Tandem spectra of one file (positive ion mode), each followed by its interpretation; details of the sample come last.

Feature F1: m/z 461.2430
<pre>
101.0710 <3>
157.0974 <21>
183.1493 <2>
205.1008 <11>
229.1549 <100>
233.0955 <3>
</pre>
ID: Ion formula C20H37N4O6S+; adduct and structure open. Confidence 0.99. Retention time: 2.2 min.
Peak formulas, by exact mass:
157.0974 = C7H13N2O2+
229.1549 = C11H21N2O3+

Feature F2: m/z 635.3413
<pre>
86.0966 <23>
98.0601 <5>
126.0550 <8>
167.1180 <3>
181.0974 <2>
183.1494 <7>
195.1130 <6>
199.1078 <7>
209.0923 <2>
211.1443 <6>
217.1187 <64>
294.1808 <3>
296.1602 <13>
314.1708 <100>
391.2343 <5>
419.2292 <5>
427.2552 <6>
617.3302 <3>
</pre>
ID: C30H47N6O9+; most likely C30H46N6O9 as [M+H]+. No structure assigned. Class: Polypeptides. Confidence 0.94. Retention time: 2.2 min.
Chance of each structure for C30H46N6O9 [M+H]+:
0.13 CC(C)CC(NC(=O)C1CCCN1C(=O)C1CCC(=O)N1)C(=O)N1CCCC1C(=O)N1CCCC1C(=O)NC(C(=O)O)C(C)O (in silico)
0.03 CCC(C)C(NC(=O)C1CCCN1C(=O)C1CCC(=O)N1)C(=O)N1CCCC1C(=O)N1CCCC1C(=O)NC(C(=O)O)C(C)O (in silico)
0.84 none of these
Peak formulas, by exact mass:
86.0966 = C5H12N+
98.0601 = C5H8NO+
126.0550 = C6H8NO2+
183.1494 = C10H19N2O+
195.1130 = C10H15N2O2+
199.1078 = C9H15N2O3+
211.1443 = C11H19N2O2+
296.1602 = C14H22N3O4+
314.1708 = C14H24N3O5+
427.2552 = C20H35N4O6+

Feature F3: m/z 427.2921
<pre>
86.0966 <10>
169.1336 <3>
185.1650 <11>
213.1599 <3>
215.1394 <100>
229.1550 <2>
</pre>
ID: C21H39N4O5+; most likely C21H38N4O5 as [M+H]+. No structure assigned. Confidence 1.00. Retention time: 2.2 min.
Chance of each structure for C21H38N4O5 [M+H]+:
0.30 CC(C)CC(NC(=O)C(N)C(C)C)C(=O)N1CCCC1C(=O)NC(C(=O)O)C(C)C
0.06 CCC(C)C(NC(=O)C(N)C(C)C)C(=O)N1CCCC1C(=O)NC(C(=O)O)C(C)C (in silico)
0.03 CC(C)CC(N)C(=O)NC(C(=O)N1CCCC1C(=O)NC(C(=O)O)C(C)C)C(C)C (in silico)
0.03 CCC(C)C(N)C(=O)NC(C(=O)N1CCCC1C(=O)NC(C(=O)O)C(C)C)C(C)C (in silico)
0.58 none of these
Peak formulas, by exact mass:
86.0966 = C5H12N+
185.1650 = C10H21N2O+
215.1394 = C10H19N2O3+

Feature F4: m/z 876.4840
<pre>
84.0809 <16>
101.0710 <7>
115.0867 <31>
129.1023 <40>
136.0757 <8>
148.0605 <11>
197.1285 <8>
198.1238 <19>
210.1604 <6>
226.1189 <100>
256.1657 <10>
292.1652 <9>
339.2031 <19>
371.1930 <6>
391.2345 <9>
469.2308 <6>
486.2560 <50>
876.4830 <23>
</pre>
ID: C41H66N9O12+; most likely C41H65N9O12 as [M+H]+. No structure assigned. Class: Carboxylic acids and derivatives. Confidence 0.95. Retention time: 2.2 min.
Peak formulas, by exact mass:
84.0809 = C5H10N+
101.0710 = C4H9N2O+
115.0867 = C5H11N2O+
129.1023 = C6H13N2O+
136.0757 = C8H10NO+
148.0605 = C5H10NO4+
197.1285 = C10H17N2O2+
198.1238 = C9H16N3O2+
210.1604 = C11H20N3O+
226.1189 = C10H16N3O3+
256.1657 = C12H22N3O3+
292.1652 = C15H22N3O3+
876.4830 = C41H66N9O12+ (precursor)

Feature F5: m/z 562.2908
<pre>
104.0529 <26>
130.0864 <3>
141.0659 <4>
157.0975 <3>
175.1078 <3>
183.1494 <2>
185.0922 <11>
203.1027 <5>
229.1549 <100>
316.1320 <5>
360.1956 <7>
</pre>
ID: C24H44N5O8S+; most likely C24H43N5O8S as [M+H]+. No structure assigned. Confidence 0.92. Retention time: 2.3 min.
Chance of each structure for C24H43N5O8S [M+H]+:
0.07 CSCCC(NC(=O)C(NC(=O)C(N)C(C)O)C(C)O)C(=O)N1CCCC1C(=O)NC(CC(C)C)C(=O)O (in silico)
0.05 CCC(C)C(NC(=O)C1CCCN1C(=O)C(CCSC)NC(=O)C(NC(=O)C(N)C(C)O)C(C)O)C(=O)O (in silico)
0.88 none of these
Peak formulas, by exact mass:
104.0529 = C4H10NS+
185.0922 = C8H13N2O3+
203.1027 = C8H15N2O4+
229.1549 = C11H21N2O3+
316.1320 = C13H22N3O4S+
360.1956 = C16H30N3O4S+

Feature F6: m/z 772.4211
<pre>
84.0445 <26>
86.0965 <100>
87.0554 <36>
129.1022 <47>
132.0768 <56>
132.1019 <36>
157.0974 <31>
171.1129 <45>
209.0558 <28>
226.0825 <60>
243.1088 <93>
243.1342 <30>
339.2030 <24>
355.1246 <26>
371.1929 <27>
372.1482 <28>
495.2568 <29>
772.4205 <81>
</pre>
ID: C33H58N9O12+; most likely C33H57N9O12 as [M+H]+. No structure assigned. Class: Polypeptides. Confidence 0.94. Retention time: 2.3 min.
Peak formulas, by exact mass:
84.0445 = C4H6NO+
86.0965 = C5H12N+
87.0554 = C3H7N2O+
129.1022 = C6H13N2O+
132.0768 = C4H10N3O2+
132.1019 = C6H14NO2+
157.0974 = C7H13N2O2+
171.1129 = C8H15N2O2+
209.0558 = C9H9N2O4+
772.4205 = C33H58N9O12+ (precursor)

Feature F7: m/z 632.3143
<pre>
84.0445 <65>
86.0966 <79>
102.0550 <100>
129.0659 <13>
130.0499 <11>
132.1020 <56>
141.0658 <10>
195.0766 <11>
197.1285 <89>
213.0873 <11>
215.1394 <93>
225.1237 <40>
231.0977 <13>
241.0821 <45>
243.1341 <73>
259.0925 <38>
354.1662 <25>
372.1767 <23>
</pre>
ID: C27H46N5O12+; most likely C27H45N5O12 as [M+H]+. No structure assigned. Class: Carboxylic acids and derivatives. Confidence 0.98. Retention time: 2.3 min.
Peak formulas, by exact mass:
84.0445 = C4H6NO+
86.0966 = C5H12N+
102.0550 = C4H8NO2+
129.0659 = C5H9N2O2+
130.0499 = C5H8NO3+
132.1020 = C6H14NO2+
141.0658 = C6H9N2O2+
195.0766 = C9H11N2O3+
197.1285 = C10H17N2O2+
213.0873 = C9H13N2O4+
215.1394 = C10H19N2O3+
225.1237 = C11H17N2O3+
231.0977 = C9H15N2O5+
241.0821 = C10H13N2O5+
243.1341 = C11H19N2O4+
259.0925 = C10H15N2O6+
354.1662 = C16H24N3O6+
372.1767 = C16H26N3O7+

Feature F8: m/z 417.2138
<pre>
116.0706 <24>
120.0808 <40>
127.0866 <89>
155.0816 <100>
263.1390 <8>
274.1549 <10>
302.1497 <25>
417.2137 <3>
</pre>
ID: C21H29N4O5+; most likely C21H28N4O5 as [M+H]+. No structure assigned. Confidence 0.99. Retention time: 2.3 min.
Chance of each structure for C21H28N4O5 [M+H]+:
0.21 NCC(=O)N1CCCC1C(=O)NC(Cc1ccccc1)C(=O)N1CCCC1C(=O)O (in silico)
0.79 none of these
Peak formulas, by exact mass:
116.0706 = C5H10NO2+
120.0808 = C8H10N+
127.0866 = C6H11N2O+
155.0816 = C7H11N2O2+
263.1390 = C14H19N2O3+
274.1549 = C15H20N3O2+
302.1497 = C16H20N3O3+
417.2137 = C21H29N4O5+ (precursor)

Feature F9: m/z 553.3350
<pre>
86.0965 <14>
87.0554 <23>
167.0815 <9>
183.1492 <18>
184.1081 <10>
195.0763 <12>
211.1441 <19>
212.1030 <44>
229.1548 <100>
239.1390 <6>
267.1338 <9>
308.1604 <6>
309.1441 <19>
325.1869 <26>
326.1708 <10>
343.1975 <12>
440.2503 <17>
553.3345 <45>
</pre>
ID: C26H45N6O7+; most likely C26H44N6O7 as [M+H]+. No structure assigned. Confidence 0.98. Retention time: 2.3 min.
Peak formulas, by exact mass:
86.0965 = C5H12N+
87.0554 = C3H7N2O+
167.0815 = C8H11N2O2+
183.1492 = C10H19N2O+
184.1081 = C8H14N3O2+
195.0763 = C9H11N2O3+
211.1441 = C11H19N2O2+
212.1030 = C9H14N3O3+
229.1548 = C11H21N2O3+
239.1390 = C12H19N2O3+
267.1338 = C13H19N2O4+
308.1604 = C15H22N3O4+
309.1441 = C15H21N2O5+
325.1869 = C15H25N4O4+
326.1708 = C15H24N3O5+
343.1975 = C15H27N4O5+
440.2503 = C20H34N5O6+
553.3345 = C26H45N6O7+ (precursor)

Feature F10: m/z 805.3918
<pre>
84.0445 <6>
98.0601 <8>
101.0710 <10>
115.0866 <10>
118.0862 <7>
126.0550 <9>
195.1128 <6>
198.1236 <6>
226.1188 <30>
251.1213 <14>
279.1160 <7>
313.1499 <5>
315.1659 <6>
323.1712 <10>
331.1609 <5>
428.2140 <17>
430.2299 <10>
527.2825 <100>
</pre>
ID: C37H57N8O10S+; most likely C37H56N8O10S as [M+H]+. No structure assigned. Confidence 0.93. Retention time: 2.3 min.
Chance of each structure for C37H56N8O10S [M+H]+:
0.19 CSCCC(N)C(=O)NC(Cc1ccccc1)C(=O)N1CCCC1C(=O)N1CCCC1C(=O)NC(CCC(N)=O)C(=O)NC(CO)C(=O)NC(C(=O)O)C(C)C (in silico)
0.81 none of these
Peak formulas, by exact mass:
84.0445 = C4H6NO+
98.0601 = C5H8NO+
101.0710 = C4H9N2O+
115.0866 = C5H11N2O+
118.0862 = C5H12NO2+
126.0550 = C6H8NO2+
198.1236 = C9H16N3O2+
226.1188 = C10H16N3O3+

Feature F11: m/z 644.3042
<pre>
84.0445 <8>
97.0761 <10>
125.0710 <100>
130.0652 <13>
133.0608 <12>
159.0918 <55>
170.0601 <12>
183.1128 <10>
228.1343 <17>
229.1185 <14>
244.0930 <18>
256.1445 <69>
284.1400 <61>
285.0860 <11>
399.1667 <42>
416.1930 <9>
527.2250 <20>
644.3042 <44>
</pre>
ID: C30H42N7O9+; most likely C30H41N7O9 as [M+H]+. No structure assigned. Class: Polypeptides. Confidence 1.00. Retention time: 2.3 min.
Chance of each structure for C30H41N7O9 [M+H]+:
0.20 CC(C)C(NC(=O)C(CCC(N)=O)NC(=O)C(CC(=O)O)NC(=O)C(Cc1c[nH]c2ccccc12)NC(=O)C1CCCN1)C(=O)O (in silico)
0.80 none of these
Peak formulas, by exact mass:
84.0445 = C4H6NO+
97.0761 = C5H9N2+
125.0710 = C6H9N2O+
130.0652 = C9H8N+
133.0608 = C4H9N2O3+
159.0918 = C10H11N2+
170.0601 = C11H8NO+
183.1128 = C9H15N2O2+
228.1343 = C10H18N3O3+
256.1445 = C15H18N3O+
284.1400 = C16H18N3O2+
644.3042 = C30H42N7O9+ (precursor)

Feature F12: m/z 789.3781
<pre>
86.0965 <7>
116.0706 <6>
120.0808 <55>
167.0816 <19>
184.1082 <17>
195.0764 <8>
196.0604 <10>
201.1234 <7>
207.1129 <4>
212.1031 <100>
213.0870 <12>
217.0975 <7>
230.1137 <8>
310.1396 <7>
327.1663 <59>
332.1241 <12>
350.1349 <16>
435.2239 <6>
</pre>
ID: C36H53N8O12+; most likely C36H52N8O12 as [M+H]+. No structure assigned. Class: Polypeptides. Confidence 0.98. Retention time: 2.3 min.
Peak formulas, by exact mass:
86.0965 = C5H12N+
116.0706 = C5H10NO2+
120.0808 = C8H10N+
167.0816 = C8H11N2O2+
184.1082 = C8H14N3O2+
195.0764 = C9H11N2O3+
196.0604 = C9H10NO4+
201.1234 = C9H17N2O3+
207.1129 = C11H15N2O2+
212.1031 = C9H14N3O3+
213.0870 = C9H13N2O4+
217.0975 = C12H13N2O2+
230.1137 = C9H16N3O4+

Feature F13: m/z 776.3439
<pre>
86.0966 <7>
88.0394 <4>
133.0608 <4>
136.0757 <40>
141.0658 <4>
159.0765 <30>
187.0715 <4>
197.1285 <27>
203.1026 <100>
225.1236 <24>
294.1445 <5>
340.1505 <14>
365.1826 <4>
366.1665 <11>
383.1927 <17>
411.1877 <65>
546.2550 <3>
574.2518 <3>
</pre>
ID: C35H50N7O13+; most likely C35H49N7O13 as [M+H]+. No structure assigned. Confidence 0.92. Retention time: 2.3 min.
Chance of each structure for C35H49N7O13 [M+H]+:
0.10 CC(C)CC(NC(=O)C1CCC(=O)N1)C(=O)NC(CC(=O)O)C(=O)NC(C)C(=O)NC(Cc1ccc(O)cc1)C(=O)N1CCCC1C(=O)NC(CO)C(=O)O (in silico)
0.90 none of these
Peak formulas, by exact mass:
86.0966 = C5H12N+
88.0394 = C3H6NO2+
136.0757 = C8H10NO+
159.0765 = C6H11N2O3+
197.1285 = C10H17N2O2+
203.1026 = C8H15N2O4+
225.1236 = C11H17N2O3+
294.1445 = C14H20N3O4+

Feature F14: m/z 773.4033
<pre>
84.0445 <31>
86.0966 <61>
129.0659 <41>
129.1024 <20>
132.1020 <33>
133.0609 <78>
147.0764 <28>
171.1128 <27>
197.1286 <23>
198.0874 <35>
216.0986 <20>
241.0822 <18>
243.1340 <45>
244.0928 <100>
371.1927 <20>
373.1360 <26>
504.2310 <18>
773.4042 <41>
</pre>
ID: C33H57N8O13+; most likely C33H56N8O13 as [M+H]+. No structure assigned. Confidence 0.94. Retention time: 2.3 min.
Peak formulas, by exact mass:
84.0445 = C4H6NO+
86.0966 = C5H12N+
129.0659 = C5H9N2O2+
129.1024 = C6H13N2O+
132.1020 = C6H14NO2+
133.0609 = C4H9N2O3+
147.0764 = C5H11N2O3+
171.1128 = C8H15N2O2+
197.1286 = C10H17N2O2+
198.0874 = C8H12N3O3+
243.1340 = C11H19N2O4+
244.0928 = C9H14N3O5+
504.2310 = C20H34N5O10+
773.4042 = C33H57N8O13+ (precursor)

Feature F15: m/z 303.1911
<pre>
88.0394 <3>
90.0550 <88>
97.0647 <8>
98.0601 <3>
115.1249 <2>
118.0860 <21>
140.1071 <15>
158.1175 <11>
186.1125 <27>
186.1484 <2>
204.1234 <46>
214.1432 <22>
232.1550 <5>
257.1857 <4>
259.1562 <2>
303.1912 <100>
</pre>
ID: C14H27N2O5+; most likely C14H26N2O5 as [M+H]+. No structure assigned. Class: Carboxylic acids and derivatives. Confidence 0.86. Retention time: 2.3 min.
Peak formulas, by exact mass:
90.0550 = C3H8NO2+
97.0647 = C6H9O+
118.0860 = C5H12NO2+
140.1071 = C8H14NO+
158.1175 = C8H16NO2+
186.1125 = C9H16NO3+
204.1234 = C9H18NO4+ loss of C5H9NO
214.1432 = C11H20NO3+ loss of C3H7NO2
232.1550 = C11H22NO4+ loss of C3H5NO
257.1857 = C13H25N2O3+ loss of CH2O2
303.1912 = C14H27N2O5+ (precursor)

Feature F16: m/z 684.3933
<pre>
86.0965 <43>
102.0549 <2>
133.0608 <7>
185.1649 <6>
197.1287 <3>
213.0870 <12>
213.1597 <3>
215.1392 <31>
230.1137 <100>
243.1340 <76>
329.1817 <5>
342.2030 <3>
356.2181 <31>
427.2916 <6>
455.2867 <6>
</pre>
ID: C31H54N7O10+; most likely C31H53N7O10 as [M+H]+. No structure assigned. Class: Carboxylic acids and derivatives. Confidence 0.97. Retention time: 2.3 min.
Peak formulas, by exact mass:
86.0965 = C5H12N+
133.0608 = C4H9N2O3+
185.1649 = C10H21N2O+
213.0870 = C9H13N2O4+
215.1392 = C10H19N2O3+
230.1137 = C9H16N3O4+
243.1340 = C11H19N2O4+

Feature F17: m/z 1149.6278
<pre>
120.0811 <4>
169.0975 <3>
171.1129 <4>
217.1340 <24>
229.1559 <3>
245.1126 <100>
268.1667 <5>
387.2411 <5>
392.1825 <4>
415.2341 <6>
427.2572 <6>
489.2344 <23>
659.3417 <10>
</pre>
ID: Unassigned. Retention time: 2.4 min.

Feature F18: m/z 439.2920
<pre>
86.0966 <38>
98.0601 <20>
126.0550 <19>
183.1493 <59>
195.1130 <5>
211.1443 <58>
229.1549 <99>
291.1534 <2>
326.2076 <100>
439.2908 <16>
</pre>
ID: C22H39N4O5+; most likely C22H38N4O5 as [M+H]+. No structure assigned. Class: Polypeptides. Confidence 0.97. Retention time: 2.4 min.
Chance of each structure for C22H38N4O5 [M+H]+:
0.09 CC(C)CC(N)C(=O)N1CCCC1C(=O)N1CCCC1C(=O)NC(CC(C)C)C(=O)O
0.07 CCC(C)C(N)C(=O)N1CCCC1C(=O)N1CCCC1C(=O)NC(CC(C)C)C(=O)O (in silico)
0.04 CCC(C)C(NC(=O)C1CCCN1C(=O)C1CCCN1C(=O)C(N)CC(C)C)C(=O)O (in silico)
0.04 CCC(C)C(N)C(=O)N1CCCC1C(=O)N1CCCC1C(=O)NC(C(=O)O)C(C)CC (in silico)
0.76 none of these
Peak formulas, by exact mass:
86.0966 = C5H12N+
98.0601 = C5H8NO+
126.0550 = C6H8NO2+
183.1493 = C10H19N2O+
195.1130 = C10H15N2O2+
211.1443 = C11H19N2O2+
229.1549 = C11H21N2O3+
326.2076 = C16H28N3O4+
439.2908 = C22H39N4O5+ (precursor)

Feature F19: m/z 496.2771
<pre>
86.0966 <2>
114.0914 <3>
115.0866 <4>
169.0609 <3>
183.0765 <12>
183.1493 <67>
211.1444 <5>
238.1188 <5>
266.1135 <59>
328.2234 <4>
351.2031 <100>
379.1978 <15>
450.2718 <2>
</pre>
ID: C23H38N5O7+; most likely C23H37N5O7 as [M+H]+. No structure assigned. Class: Polypeptides. Confidence 0.98. Retention time: 2.4 min.
Chance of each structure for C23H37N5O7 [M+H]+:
0.15 CCC(C)C(NC(=O)C1CCCN1C(=O)CNC(=O)C1CCC(=O)N1)C(=O)NC(C(=O)O)C(C)C (in silico)
0.04 CC(C)CC(NC(=O)C1CCCN1C(=O)CNC(=O)C1CCC(=O)N1)C(=O)NC(C(=O)O)C(C)C (in silico)
0.81 none of these
Peak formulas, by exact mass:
183.0765 = C8H11N2O3+
183.1493 = C10H19N2O+
211.1444 = C11H19N2O2+
238.1188 = C11H16N3O3+
266.1135 = C12H16N3O4+
328.2234 = C16H30N3O4+
351.2031 = C17H27N4O4+
379.1978 = C18H27N4O5+

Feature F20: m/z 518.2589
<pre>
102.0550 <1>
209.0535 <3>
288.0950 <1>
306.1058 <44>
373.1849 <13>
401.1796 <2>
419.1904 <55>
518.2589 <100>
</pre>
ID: C23H37N5NaO7+; most likely C23H37N5O7 as [M+Na]+. No structure assigned. Confidence 0.98. Retention time: 2.4 min.
Chance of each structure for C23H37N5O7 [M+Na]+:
0.15 CCC(C)C(NC(=O)C1CCCN1C(=O)CNC(=O)C1CCC(=O)N1)C(=O)NC(C(=O)O)C(C)C (in silico)
0.07 CC(C)CC(NC(=O)C1CCCN1C(=O)CNC(=O)C1CCC(=O)N1)C(=O)NC(C(=O)O)C(C)C (in silico)
0.78 none of these
Peak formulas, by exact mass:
209.0535 = C7H10N2NaO4+
373.1849 = C17H26N4NaO4+
419.1904 = C18H28N4NaO6+ loss of C5H9NO
518.2589 = C23H37N5NaO7+ (precursor)

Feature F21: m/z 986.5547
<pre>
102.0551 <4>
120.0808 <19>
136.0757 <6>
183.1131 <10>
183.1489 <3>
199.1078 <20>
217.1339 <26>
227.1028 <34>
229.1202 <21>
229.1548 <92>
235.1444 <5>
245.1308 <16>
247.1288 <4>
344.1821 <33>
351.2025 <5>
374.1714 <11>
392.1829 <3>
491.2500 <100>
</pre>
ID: Unassigned. Retention time: 2.4 min.

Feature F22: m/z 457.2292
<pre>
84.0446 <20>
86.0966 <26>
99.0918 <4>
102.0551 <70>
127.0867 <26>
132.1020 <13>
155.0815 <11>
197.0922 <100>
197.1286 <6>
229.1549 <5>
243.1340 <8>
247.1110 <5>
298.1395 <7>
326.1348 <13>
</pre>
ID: C20H33N4O8+; most likely C20H32N4O8 as [M+H]+. No structure assigned. Confidence 0.91. Retention time: 2.4 min.
Peak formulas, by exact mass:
84.0446 = C4H6NO+
86.0966 = C5H12N+
102.0551 = C4H8NO2+
127.0867 = C6H11N2O+
132.1020 = C6H14NO2+
155.0815 = C7H11N2O2+
197.0922 = C9H13N2O3+
197.1286 = C10H17N2O2+
229.1549 = C11H21N2O3+
243.1340 = C11H19N2O4+
247.1110 = C18H15O+
298.1395 = C13H20N3O5+
326.1348 = C14H20N3O6+

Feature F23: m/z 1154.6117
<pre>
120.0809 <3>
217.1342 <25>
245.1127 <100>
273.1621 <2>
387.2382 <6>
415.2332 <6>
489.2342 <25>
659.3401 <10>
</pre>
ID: No annotation. Retention time: 2.4 min.

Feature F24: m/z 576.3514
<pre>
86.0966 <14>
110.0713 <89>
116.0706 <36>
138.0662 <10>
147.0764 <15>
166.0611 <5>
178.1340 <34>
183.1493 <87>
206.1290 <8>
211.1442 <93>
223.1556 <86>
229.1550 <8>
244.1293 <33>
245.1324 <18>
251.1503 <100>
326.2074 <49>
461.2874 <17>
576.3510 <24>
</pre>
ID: C28H46N7O6+; most likely C28H45N7O6 as [M+H]+. No structure assigned. Class: Polypeptides. Confidence 0.98. Retention time: 2.4 min.
Chance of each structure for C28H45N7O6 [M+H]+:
0.30 CC(C)CC(NC(=O)C1CCCN1C(=O)C(CC(C)C)NC(=O)C(N)Cc1cnc[nH]1)C(=O)N1CCCC1C(=O)O
0.04 CC(C)CC(N)C(=O)NC(Cc1cnc[nH]1)C(=O)N1CCCC1C(=O)NC(CC(C)C)C(=O)N1CCCC1C(=O)O (in silico)
0.66 none of these
Peak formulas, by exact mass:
86.0966 = C5H12N+
110.0713 = C5H8N3+
116.0706 = C5H10NO2+
138.0662 = C6H8N3O+
147.0764 = C5H11N2O3+
166.0611 = C7H8N3O2+
178.1340 = C10H16N3+
183.1493 = C10H19N2O+
206.1290 = C11H16N3O+
211.1442 = C11H19N2O2+
223.1556 = C11H19N4O+
229.1550 = C11H21N2O3+
244.1293 = C10H18N3O4+
245.1324 = C19H17+
461.2874 = C23H37N6O4+
576.3510 = C28H46N7O6+ (precursor)

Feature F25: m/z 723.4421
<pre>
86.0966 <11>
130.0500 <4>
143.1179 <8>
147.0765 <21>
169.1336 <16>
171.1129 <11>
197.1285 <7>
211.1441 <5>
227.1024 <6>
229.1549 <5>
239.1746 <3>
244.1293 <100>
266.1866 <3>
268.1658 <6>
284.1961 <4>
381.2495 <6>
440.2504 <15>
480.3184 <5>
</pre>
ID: C34H59N8O9+; most likely C34H58N8O9 as [M+H]+. No structure assigned. Confidence 0.95. Retention time: 2.4 min.
Peak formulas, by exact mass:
86.0966 = C5H12N+
130.0500 = C5H8NO3+
143.1179 = C7H15N2O+
147.0765 = C5H11N2O3+
169.1336 = C9H17N2O+
171.1129 = C8H15N2O2+
197.1285 = C10H17N2O2+
211.1441 = C11H19N2O2+
227.1024 = C10H15N2O4+
229.1549 = C11H21N2O3+
244.1293 = C10H18N3O4+
268.1658 = C13H22N3O3+
284.1961 = C14H26N3O3+
440.2504 = C20H34N5O6+

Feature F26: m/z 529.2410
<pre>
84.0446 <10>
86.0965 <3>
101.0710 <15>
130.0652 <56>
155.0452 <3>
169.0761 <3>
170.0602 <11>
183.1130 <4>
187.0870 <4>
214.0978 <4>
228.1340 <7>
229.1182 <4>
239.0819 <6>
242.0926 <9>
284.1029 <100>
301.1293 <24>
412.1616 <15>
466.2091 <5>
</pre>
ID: C25H33N6O7+; most likely C25H32N6O7 as [M+H]+. No structure assigned. Confidence 0.94. Retention time: 2.4 min.
Peak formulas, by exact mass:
84.0446 = C4H6NO+
101.0710 = C4H9N2O+
130.0652 = C9H8N+
170.0602 = C11H8NO+
228.1340 = C10H18N3O3+
229.1182 = C10H17N2O4+
239.0819 = C14H11N2O2+
242.0926 = C13H12N3O2+
284.1029 = C15H14N3O3+
412.1616 = C20H22N5O5+
466.2091 = C24H28N5O5+ loss of CH5NO2

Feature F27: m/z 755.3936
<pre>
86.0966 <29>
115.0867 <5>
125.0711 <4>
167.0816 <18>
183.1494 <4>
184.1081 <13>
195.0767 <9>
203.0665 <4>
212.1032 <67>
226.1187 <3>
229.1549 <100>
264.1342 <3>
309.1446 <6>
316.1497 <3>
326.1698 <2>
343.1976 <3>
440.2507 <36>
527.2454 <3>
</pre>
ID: C33H55N8O12+; most likely C33H54N8O12 as [M+H]+. No structure assigned. Confidence 0.95. Retention time: 2.4 min.
Peak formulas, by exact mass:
86.0966 = C5H12N+
115.0867 = C5H11N2O+
125.0711 = C6H9N2O+
167.0816 = C8H11N2O2+
183.1494 = C10H19N2O+
184.1081 = C8H14N3O2+
195.0767 = C9H11N2O3+
212.1032 = C9H14N3O3+
229.1549 = C11H21N2O3+

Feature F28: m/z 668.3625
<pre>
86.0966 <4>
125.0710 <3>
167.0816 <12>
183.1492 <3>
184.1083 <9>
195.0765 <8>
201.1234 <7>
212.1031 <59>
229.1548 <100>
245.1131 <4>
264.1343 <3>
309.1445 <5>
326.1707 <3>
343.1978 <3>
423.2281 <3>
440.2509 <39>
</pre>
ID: C30H50N7O10+; most likely C30H49N7O10 as [M+H]+. No structure assigned. Class: Peptidomimetics. Confidence 0.98. Retention time: 2.4 min.
Peak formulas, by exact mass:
167.0816 = C8H11N2O2+
184.1083 = C8H14N3O2+
195.0765 = C9H11N2O3+
201.1234 = C9H17N2O3+
212.1031 = C9H14N3O3+
229.1548 = C11H21N2O3+
245.1131 = C10H17N2O5+

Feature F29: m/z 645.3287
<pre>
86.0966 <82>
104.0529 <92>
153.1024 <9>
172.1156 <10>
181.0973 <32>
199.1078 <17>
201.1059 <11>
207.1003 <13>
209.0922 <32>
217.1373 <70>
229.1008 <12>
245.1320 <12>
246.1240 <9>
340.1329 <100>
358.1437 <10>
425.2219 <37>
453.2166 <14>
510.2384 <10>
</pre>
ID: C28H49N6O9S+; most likely C28H48N6O9S as [M+H]+. No structure assigned. Class: Polypeptides. Confidence 0.94. Retention time: 2.5 min.
Chance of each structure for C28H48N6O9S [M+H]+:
0.30 CCC(C)C(NC(=O)C(CCSC)NC(=O)C1CCCN1C(=O)C(N)CCC(=O)O)C(=O)NCC(=O)NC(C(=O)O)C(C)C
0.06 CSCCC(NC(=O)C1CCCN1C(=O)C(N)CCC(=O)O)C(=O)NC(CC(C)C)C(=O)NCC(=O)NC(C(=O)O)C(C)C (in silico)
0.64 none of these
Peak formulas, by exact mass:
86.0966 = C5H12N+
104.0529 = C4H10NS+
153.1024 = C8H13N2O+
172.1156 = C9H18NS+
181.0973 = C9H13N2O2+
199.1078 = C9H15N2O3+
201.1059 = C9H17N2OS+
207.1003 = C10H13N3O2+•
209.0922 = C10H13N2O3+
217.1373 = C10H21N2OS+
246.1240 = C13H16N3O2+
358.1437 = C15H24N3O5S+
510.2384 = C23H36N5O6S+

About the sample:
Source: Bacillus cereus
Mass spectrometer: Q Exactive
Preparation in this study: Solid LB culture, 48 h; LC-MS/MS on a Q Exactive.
Run details: time: 48 h; medium: LB agar; strain: AH187
Data set: Baccereus
Tags: Bacillus cereus mutants
Accession: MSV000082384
